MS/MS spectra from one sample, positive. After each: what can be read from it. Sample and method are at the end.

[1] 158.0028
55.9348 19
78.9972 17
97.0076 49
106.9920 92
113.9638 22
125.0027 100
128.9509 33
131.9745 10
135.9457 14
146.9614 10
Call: Unknown. RT = 187 s

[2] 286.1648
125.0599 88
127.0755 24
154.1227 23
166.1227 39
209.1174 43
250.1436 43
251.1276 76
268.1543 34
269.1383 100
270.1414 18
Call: Composition C14H24NO5+; not identified further. RT = 181 s.
Annotated peaks: 269.1383: C14H21O5+ (loss of NH3); 268.1543: C14H22NO4+ (loss of H2O); 251.1276: C14H19O4+ (loss of H2O + NH3); 250.1436: C14H20NO3+ (loss of 2 H2O); 209.1174: C12H17O3+ (loss of C2H7NO2); 166.1227: C10H16NO+; 154.1227: C9H16NO+; 127.0755: C7H11O2+; 125.0599: C7H9O2+

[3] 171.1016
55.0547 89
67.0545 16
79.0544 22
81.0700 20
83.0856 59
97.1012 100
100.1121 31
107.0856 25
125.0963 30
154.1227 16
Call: Composition C9H15O3+; not identified further. Class: Lactones. RT = 182 s.
Annotated peaks: 125.0963: C8H13O+ (loss of CH2O2); 107.0856: C8H11+ (loss of CH2O2 + H2O); 97.1012: C7H13+ (loss of C2H2O3); 83.0856: C6H11+ (loss of C3H4O3); 81.0700: C6H9+ (loss of C3H6O3); 79.0544: C6H7+ (loss of C3H8O3); 67.0545: C5H7+; 55.0547: C4H7+

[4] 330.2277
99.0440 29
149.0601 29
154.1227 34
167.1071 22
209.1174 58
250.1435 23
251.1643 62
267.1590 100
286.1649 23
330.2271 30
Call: Composition C17H32NO5+; not identified further. RT = 178 s.
Annotated peaks: 330.2271: C17H32NO5+ precursor; 286.1649: C14H24NO5+ (loss of C3H8); 267.1590: C15H23O4+ (loss of C2H9NO); 251.1643: C15H23O3+ (loss of C2H9NO2); 250.1435: C14H20NO3+ (loss of C3H12O2); 167.1071: C10H15O2+; 154.1227: C9H16NO+; 149.0601: C9H9O2+; 99.0440: C5H7O2+

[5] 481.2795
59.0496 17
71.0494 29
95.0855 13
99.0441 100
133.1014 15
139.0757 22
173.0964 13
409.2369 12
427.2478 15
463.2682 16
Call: Best ion formula, uncertain: C26H41O8+. RT = 214 s.
Annotated peaks: 463.2682: C26H39O7+ (loss of H2O); 427.2478: C26H35O5+ (loss of 3 H2O); 409.2369: C26H33O4+ (loss of H8O4); 173.0964: C12H13O+; 139.0757: C8H11O2+; 133.1014: C10H13+; 99.0441: C5H7O2+; 95.0855: C7H11+; 71.0494: C4H7O+; 59.0496: C3H7O+

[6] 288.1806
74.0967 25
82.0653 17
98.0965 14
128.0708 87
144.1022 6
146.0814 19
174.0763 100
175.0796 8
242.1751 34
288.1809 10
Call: Ion C14H26NO5+, likely [M+H]+ of C14H25NO5; structure open. RT = 176 s.
Annotated peaks: 288.1809: C14H26NO5+ precursor; 242.1751: C13H24NO3+ (loss of CH2O2); 174.0763: C7H12NO4+; 146.0814: C6H12NO3+; 144.1022: C7H14NO2+; 128.0708: C6H10NO2+; 98.0965: C6H12N+; 82.0653: C5H8N+; 74.0967: C4H12N+

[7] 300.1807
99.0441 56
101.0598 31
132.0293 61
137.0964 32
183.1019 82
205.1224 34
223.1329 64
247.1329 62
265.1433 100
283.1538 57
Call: Composition C15H26NO5+; not identified further. RT = 199 s.
Annotated peaks: 283.1538: C15H23O5+ (loss of NH3); 265.1433: C15H21O4+ (loss of H2O + NH3); 247.1329: C15H19O3+ (loss of 2 H2O + NH3); 223.1329: C13H19O3+ (loss of C2H7NO2); 205.1224: C13H17O2+ (loss of C2H9NO3); 183.1019: C10H15O3+; 137.0964: C9H13O+; 101.0598: C5H9O2+; 99.0441: C5H7O2+

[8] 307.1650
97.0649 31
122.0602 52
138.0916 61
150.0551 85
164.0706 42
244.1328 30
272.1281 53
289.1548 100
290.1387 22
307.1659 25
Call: Composition C16H23N2O4+; not identified further. RT = 192 s.
Annotated peaks: 307.1659: C16H23N2O4+ precursor; 290.1387: C16H20NO4+ (loss of NH3); 289.1548: C16H21N2O3+ (loss of H2O); 272.1281: C16H18NO3+ (loss of H2O + NH3); 244.1328: C15H18NO2+ (loss of CH5NO2); 164.0706: C9H10NO2+; 150.0551: C8H8NO2+; 138.0916: C8H12NO+; 122.0602: C7H8NO+; 97.0649: C6H9O+

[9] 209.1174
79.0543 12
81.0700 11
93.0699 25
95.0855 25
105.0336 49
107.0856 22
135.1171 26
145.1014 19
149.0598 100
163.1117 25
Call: Composition C12H17O3+; not identified further. RT = 213 s.
Annotated peaks: 163.1117: C11H15O+ (loss of CH2O2); 149.0598: C9H9O2+ (loss of C3H8O); 145.1014: C11H13+ (loss of CH2O2 + H2O); 135.1171: C10H15+ (loss of C2H2O3); 107.0856: C8H11+; 105.0336: C7H5O+; 95.0855: C7H11+; 93.0699: C7H9+; 81.0700: C6H9+; 79.0543: C6H7+

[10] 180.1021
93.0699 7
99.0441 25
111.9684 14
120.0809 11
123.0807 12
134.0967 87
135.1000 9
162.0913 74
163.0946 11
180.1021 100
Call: Ion C10H14NO2+, likely [M+H]+ of C10H13NO2; structure open. RT = 197 s.
Annotated peaks: 180.1021: C10H14NO2+ precursor; 162.0913: C10H12NO+ (loss of H2O); 134.0967: C9H12N+ (loss of CH2O2); 123.0807: C8H11O+ (loss of C2H3NO); 120.0809: C8H10N+ (loss of C2H4O2); 99.0441: C5H7O2+ (loss of C5H7N); 93.0699: C7H9+ (loss of C3H5NO2)

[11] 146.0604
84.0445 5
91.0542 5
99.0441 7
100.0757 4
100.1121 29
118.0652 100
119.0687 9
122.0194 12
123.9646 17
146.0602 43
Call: Composition C9H8NO+; not identified further. RT = 178 s.
Annotated peaks: 146.0602: C9H8NO+ precursor; 118.0652: C8H8N+ (loss of CO); 91.0542: C7H7+ (loss of C2HNO)

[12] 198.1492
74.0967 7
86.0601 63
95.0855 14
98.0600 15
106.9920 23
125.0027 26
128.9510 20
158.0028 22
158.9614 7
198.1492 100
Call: Composition C11H20NO2+; not identified further. RT = 211 s.
Annotated peaks: 198.1492: C11H20NO2+ precursor; 98.0600: C5H8NO+; 95.0855: C7H11+; 86.0601: C4H8NO+; 74.0967: C4H12N+

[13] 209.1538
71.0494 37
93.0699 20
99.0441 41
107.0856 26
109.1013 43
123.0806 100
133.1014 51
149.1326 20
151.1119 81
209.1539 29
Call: Composition C13H21O2+; not identified further. RT = 173 s.
Annotated peaks: 209.1539: C13H21O2+ precursor; 151.1119: C10H15O+ (loss of C3H6O); 149.1326: C11H17+ (loss of C2H4O2); 133.1014: C10H13+ (loss of C3H8O2); 123.0806: C8H11O+ (loss of C5H10O); 109.1013: C8H13+; 107.0856: C8H11+; 99.0441: C5H7O2+; 93.0699: C7H9+; 71.0494: C4H7O+

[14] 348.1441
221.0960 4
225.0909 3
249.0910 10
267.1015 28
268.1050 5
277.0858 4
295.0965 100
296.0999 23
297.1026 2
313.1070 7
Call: Composition C18H22NO6+; not identified further. RT = 190 s.
Annotated peaks: 313.1070: C18H17O5+ (loss of H2O + NH3); 295.0965: C18H15O4+ (loss of 2 H2O + NH3); 267.1015: C17H15O3+ (loss of CH7NO3); 249.0910: C17H13O2+ (loss of CH9NO4); 221.0960: C16H13O+

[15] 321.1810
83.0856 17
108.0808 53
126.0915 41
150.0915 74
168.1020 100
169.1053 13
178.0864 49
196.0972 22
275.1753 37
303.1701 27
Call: Ion C17H25N2O4+, likely [M+H]+ of C17H24N2O4; structure open. RT = 199 s.
Annotated peaks: 303.1701: C17H23N2O3+ (loss of H2O); 275.1753: C16H23N2O2+ (loss of CH2O2); 196.0972: C10H14NO3+; 178.0864: C10H12NO2+; 168.1020: C9H14NO2+; 150.0915: C9H12NO+; 126.0915: C7H12NO+; 108.0808: C7H10N+; 83.0856: C6H11+

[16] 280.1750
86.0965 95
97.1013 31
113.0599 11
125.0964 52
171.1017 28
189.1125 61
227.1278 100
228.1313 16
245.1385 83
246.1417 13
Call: Composition C12H26NO6+; not identified further. RT = 176 s.
Annotated peaks: 245.1385: C12H21O5+ (loss of H2O + NH3); 227.1278: C12H19O4+ (loss of 2 H2O + NH3); 189.1125: C9H17O4+ (loss of C3H9NO2); 171.1017: C9H15O3+; 125.0964: C8H13O+; 113.0599: C6H9O2+; 97.1013: C7H13+

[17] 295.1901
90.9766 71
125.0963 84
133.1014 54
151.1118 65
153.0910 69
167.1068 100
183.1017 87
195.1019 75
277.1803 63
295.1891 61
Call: Composition C17H27O4+; not identified further. RT = 201 s.
Annotated peaks: 295.1891: C17H27O4+ precursor; 277.1803: C17H25O3+ (loss of H2O); 195.1019: C11H15O3+; 183.1017: C10H15O3+; 167.1068: C10H15O2+; 153.0910: C9H13O2+; 151.1118: C10H15O+; 133.1014: C10H13+; 125.0963: C8H13O+

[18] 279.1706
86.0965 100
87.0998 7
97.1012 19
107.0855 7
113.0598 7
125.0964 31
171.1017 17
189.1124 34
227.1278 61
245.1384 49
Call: Ion C15H23N2O3+, likely [M+H]+ of C15H22N2O3; structure open. RT = 177 s.
Annotated peaks: 171.1017: C9H15O3+; 125.0964: C8H13O+; 113.0598: C6H9O2+; 107.0855: C8H11+; 97.1012: C7H13+; 86.0965: C5H12N+
Candidates for C15H22N2O3 [M+H]+, with the chance of each: H-Leu-Phe-OH, CC(C)CC(N)C(=O)NC(Cc1ccccc1)C(=O)O, p=0.06; H-Ile-Phe, CCC(C)C(N)C(=O)NC(Cc1ccccc1)C(=O)O, p=0.04; something else, p=0.90

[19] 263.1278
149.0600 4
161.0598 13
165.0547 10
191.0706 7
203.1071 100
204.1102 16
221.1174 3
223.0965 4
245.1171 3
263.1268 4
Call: Composition C15H19O4+; not identified further. RT = 200 s.
Annotated peaks: 263.1268: C15H19O4+ precursor; 203.1071: C13H15O2+ (loss of C2H4O2); 191.0706: C11H11O3+ (loss of C4H8O); 165.0547: C9H9O3+ (loss of C6H10O); 161.0598: C10H9O2+; 149.0600: C9H9O2+

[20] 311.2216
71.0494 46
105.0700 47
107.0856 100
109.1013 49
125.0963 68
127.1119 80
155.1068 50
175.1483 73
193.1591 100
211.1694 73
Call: Composition C18H31O4+; not identified further. RT = 210 s.
Annotated peaks: 211.1694: C13H23O2+; 193.1591: C13H21O+; 175.1483: C13H19+; 155.1068: C9H15O2+; 127.1119: C8H15O+; 125.0963: C8H13O+; 109.1013: C8H13+; 107.0856: C8H11+; 105.0700: C8H9+; 71.0494: C4H7O+

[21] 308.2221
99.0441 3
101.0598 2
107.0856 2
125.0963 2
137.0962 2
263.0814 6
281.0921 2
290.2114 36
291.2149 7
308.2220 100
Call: Composition C18H30NO3+; not identified further. RT = 208 s.
Annotated peaks: 308.2220: C18H30NO3+ precursor; 290.2114: C18H28NO2+ (loss of H2O); 137.0962: C9H13O+; 125.0963: C8H13O+; 107.0856: C8H11+; 101.0598: C5H9O2+; 99.0441: C5H7O2+

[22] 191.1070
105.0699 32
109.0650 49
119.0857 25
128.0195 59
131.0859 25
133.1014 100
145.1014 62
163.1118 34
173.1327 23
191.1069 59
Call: Composition C12H15O2+; not identified further. RT = 197 s.
Annotated peaks: 191.1069: C12H15O2+ precursor; 163.1118: C11H15O+ (loss of CO); 145.1014: C11H13+ (loss of CH2O2); 133.1014: C10H13+ (loss of C2H2O2); 131.0859: C10H11+ (loss of C2H4O2); 119.0857: C9H11+ (loss of C3H4O2); 109.0650: C7H9O+ (loss of C5H6O); 105.0699: C8H9+ (loss of C4H6O2)

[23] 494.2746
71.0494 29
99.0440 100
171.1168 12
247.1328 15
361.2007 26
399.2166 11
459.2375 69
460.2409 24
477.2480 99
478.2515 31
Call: Ion C26H40NO8+, likely [M+NH4]+ of C26H36O8; structure open. RT = 193 s.
Annotated peaks: 477.2480: C26H37O8+ (loss of NH3); 459.2375: C26H35O7+ (loss of H2O + NH3); 399.2166: C24H31O5+ (loss of C2H9NO3); 361.2007: C21H29O5+; 247.1328: C15H19O3+; 171.1168: C13H15+; 99.0440: C5H7O2+; 71.0494: C4H7O+

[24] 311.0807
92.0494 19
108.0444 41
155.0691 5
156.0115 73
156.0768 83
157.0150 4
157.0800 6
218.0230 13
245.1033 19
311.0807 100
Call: Sulfadimethoxine, C12H14N4O4S, [M+H]+, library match (level 2). SMILES COc1cc(NS(=O)(=O)c2ccc(N)cc2)nc(OC)n1 Alternative with the same formula: Sulfadoxine (COc1ncnc(NS(=O)(=O)c2ccc(N)cc2)c1OC). RT = 203 s.
Annotated peaks: 311.0807: C12H15N4O4S+ precursor; 245.1033: C12H13N4O2+ (loss of H2O2S); 218.0230: C6H8N3O4S+ (loss of C6H7N); 156.0768: C6H10N3O2+; 156.0115: C6H6NO2S+; 108.0444: C6H6NO+; 92.0494: C6H6N+

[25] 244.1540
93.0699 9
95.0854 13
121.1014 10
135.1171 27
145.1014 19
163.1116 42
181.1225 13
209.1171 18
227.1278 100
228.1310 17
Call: Composition C12H22NO4+; not identified further. RT = 215 s.
Annotated peaks: 227.1278: C12H19O4+ (loss of NH3); 209.1171: C12H17O3+ (loss of H2O + NH3); 181.1225: C11H17O2+ (loss of CH5NO2); 163.1116: C11H15O+ (loss of CH7NO3); 145.1014: C11H13+ (loss of CH9NO4); 135.1171: C10H15+; 121.1014: C9H13+; 95.0854: C7H11+; 93.0699: C7H9+

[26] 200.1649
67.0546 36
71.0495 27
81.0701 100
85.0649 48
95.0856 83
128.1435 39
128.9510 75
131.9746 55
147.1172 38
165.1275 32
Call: Composition C11H22NO2+; not identified further. RT = 207 s.
Annotated peaks: 165.1275: C11H17O+ (loss of H2O + NH3); 147.1172: C11H15+ (loss of 2 H2O + NH3); 95.0856: C7H11+; 85.0649: C5H9O+; 81.0701: C6H9+; 71.0495: C4H7O+; 67.0546: C5H7+

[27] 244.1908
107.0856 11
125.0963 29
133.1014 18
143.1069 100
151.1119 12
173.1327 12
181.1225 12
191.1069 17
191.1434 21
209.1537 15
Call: Ion C13H26NO3+, likely [M+NH4]+ of C13H22O3; structure open. RT = 196 s.
Annotated peaks: 209.1537: C13H21O2+ (loss of H2O + NH3); 191.1434: C13H19O+ (loss of 2 H2O + NH3); 181.1225: C11H17O2+ (loss of C2H9NO); 173.1327: C13H17+ (loss of H9NO3); 151.1119: C10H15O+ (loss of C3H11NO2); 143.1069: C8H15O2+; 133.1014: C10H13+; 125.0963: C8H13O+; 107.0856: C8H11+

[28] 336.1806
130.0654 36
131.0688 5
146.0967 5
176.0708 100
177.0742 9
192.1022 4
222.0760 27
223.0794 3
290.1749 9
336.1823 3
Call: Ion C18H26NO5+, likely [M+H]+ of C18H25NO5; structure open. Class: Carboxylic acids and derivatives. RT = 189 s.
Annotated peaks: 336.1823: C18H26NO5+ precursor; 290.1749: C17H24NO3+ (loss of CH2O2); 222.0760: C11H12NO4+; 192.1022: C11H14NO2+; 176.0708: C10H10NO2+; 146.0967: C10H12N+; 130.0654: C9H8N+
Candidates for C18H25NO5 [M+H]+, with the chance of each: CCCCCC(=O)CC(NC(Cc1ccccc1)C(=O)O)C(=O)O (in silico), p=0.17; something else, p=0.83

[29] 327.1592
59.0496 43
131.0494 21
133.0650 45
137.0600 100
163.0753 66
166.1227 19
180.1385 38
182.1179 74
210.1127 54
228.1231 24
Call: Composition C20H23O4+; not identified further. RT = 189 s.
Annotated peaks: 163.0753: C10H11O2+; 137.0600: C8H9O2+; 133.0650: C9H9O+; 131.0494: C9H7O+; 59.0496: C3H7O+

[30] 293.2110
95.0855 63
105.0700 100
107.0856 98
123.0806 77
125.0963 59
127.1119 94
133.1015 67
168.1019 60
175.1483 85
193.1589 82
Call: Composition C18H29O3+; not identified further. RT = 209 s.
Annotated peaks: 193.1589: C13H21O+; 175.1483: C13H19+; 133.1015: C10H13+; 127.1119: C8H15O+; 125.0963: C8H13O+; 123.0806: C8H11O+; 107.0856: C8H11+; 105.0700: C8H9+; 95.0855: C7H11+

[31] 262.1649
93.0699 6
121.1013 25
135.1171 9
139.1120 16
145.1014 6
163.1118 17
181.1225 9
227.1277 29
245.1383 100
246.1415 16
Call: Composition C12H24NO5+; not identified further. RT = 187 s.
Annotated peaks: 245.1383: C12H21O5+ (loss of NH3); 227.1277: C12H19O4+ (loss of H2O + NH3); 181.1225: C11H17O2+ (loss of CH7NO3); 163.1118: C11H15O+ (loss of CH9NO4); 145.1014: C11H13+; 139.1120: C9H15O+; 135.1171: C10H15+; 121.1013: C9H13+; 93.0699: C7H9+

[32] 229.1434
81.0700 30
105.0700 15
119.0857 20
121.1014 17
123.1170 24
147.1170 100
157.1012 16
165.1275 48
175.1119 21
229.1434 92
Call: Tentative: FA 12:2;O2 (C12H20O4, [M+H]+). RT = 185 s.
Annotated peaks: 229.1434: C12H21O4+ precursor; 175.1119: C12H15O+ (loss of 3 H2O); 165.1275: C11H17O+ (loss of CH2O2 + H2O); 157.1012: C12H13+ (loss of H8O4); 147.1170: C11H15+ (loss of CH6O4); 123.1170: C9H15+; 121.1014: C9H13+; 119.0857: C9H11+; 105.0700: C8H9+; 81.0700: C6H9+

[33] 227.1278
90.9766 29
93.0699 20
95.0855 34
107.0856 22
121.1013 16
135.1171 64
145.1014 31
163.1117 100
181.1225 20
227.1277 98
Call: Composition C12H19O4+; not identified further. RT = 212 s.
Annotated peaks: 227.1277: C12H19O4+ precursor; 181.1225: C11H17O2+ (loss of CH2O2); 163.1117: C11H15O+ (loss of CH2O2 + H2O); 145.1014: C11H13+ (loss of CH6O4); 135.1171: C10H15+ (loss of C2H4O4); 121.1013: C9H13+; 107.0856: C8H11+; 95.0855: C7H11+; 93.0699: C7H9+

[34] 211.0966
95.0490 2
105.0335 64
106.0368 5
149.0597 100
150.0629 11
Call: Ion C11H15O4+, likely [M+H]+ of C11H14O4; structure open. RT = 190 s.
Annotated peaks: 149.0597: C9H9O2+ (loss of C2H6O2); 105.0335: C7H5O+
Candidates for C11H14O4 [M+H]+, with the chance of each: 2-(2-Hydroxyethoxy)ethyl benzoate, O=C(OCCOCCO)c1ccccc1, p=0.54; something else, p=0.46

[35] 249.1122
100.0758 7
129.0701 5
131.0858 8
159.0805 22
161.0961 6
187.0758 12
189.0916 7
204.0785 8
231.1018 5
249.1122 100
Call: Composition C14H17O4+; not identified further. RT = 189 s.
Annotated peaks: 249.1122: C14H17O4+ precursor; 231.1018: C14H15O3+ (loss of H2O); 204.0785: C12H12O3+•; 189.0916: C12H13O2+ (loss of C2H4O2); 187.0758: C12H11O2+ (loss of C2H6O2); 161.0961: C11H13O+ (loss of C3H4O3); 159.0805: C11H11O+ (loss of C3H6O3); 131.0858: C10H11+; 129.0701: C10H9+

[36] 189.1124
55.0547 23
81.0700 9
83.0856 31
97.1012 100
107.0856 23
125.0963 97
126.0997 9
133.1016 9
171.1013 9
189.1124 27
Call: C9H16O4, seen as [M+H]+. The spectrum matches Azelaic acid, O=C(O)CCCCCCCC(=O)O (MSI level 2). RT = 184 s.
Annotated peaks: 189.1124: C9H17O4+ precursor; 171.1013: C9H15O3+ (loss of H2O); 125.0963: C8H13O+ (loss of CH2O2 + H2O); 107.0856: C8H11+ (loss of CH6O4); 97.1012: C7H13+ (loss of C2H4O4); 83.0856: C6H11+; 81.0700: C6H9+; 55.0547: C4H7+

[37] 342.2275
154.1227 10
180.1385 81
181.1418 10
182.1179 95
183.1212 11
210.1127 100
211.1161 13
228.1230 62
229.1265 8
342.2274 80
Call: Ion C18H32NO5+, likely [M+H]+ of C18H31NO5; structure open. RT = 208 s.
Annotated peaks: 342.2274: C18H32NO5+ precursor; 228.1230: C11H18NO4+; 210.1127: C11H16NO3+; 182.1179: C10H16NO2+; 180.1385: C11H18NO+; 154.1227: C9H16NO+

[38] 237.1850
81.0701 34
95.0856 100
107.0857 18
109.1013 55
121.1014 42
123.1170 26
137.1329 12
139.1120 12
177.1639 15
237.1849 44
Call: Ion C15H25O2+, likely [M+H]+ of C15H24O2; structure open. RT = 189 s.
Annotated peaks: 237.1849: C15H25O2+ precursor; 177.1639: C13H21+ (loss of C2H4O2); 139.1120: C9H15O+ (loss of C6H10O); 137.1329: C10H17+; 123.1170: C9H15+; 121.1014: C9H13+; 109.1013: C8H13+; 107.0857: C8H11+; 95.0856: C7H11+; 81.0701: C6H9+

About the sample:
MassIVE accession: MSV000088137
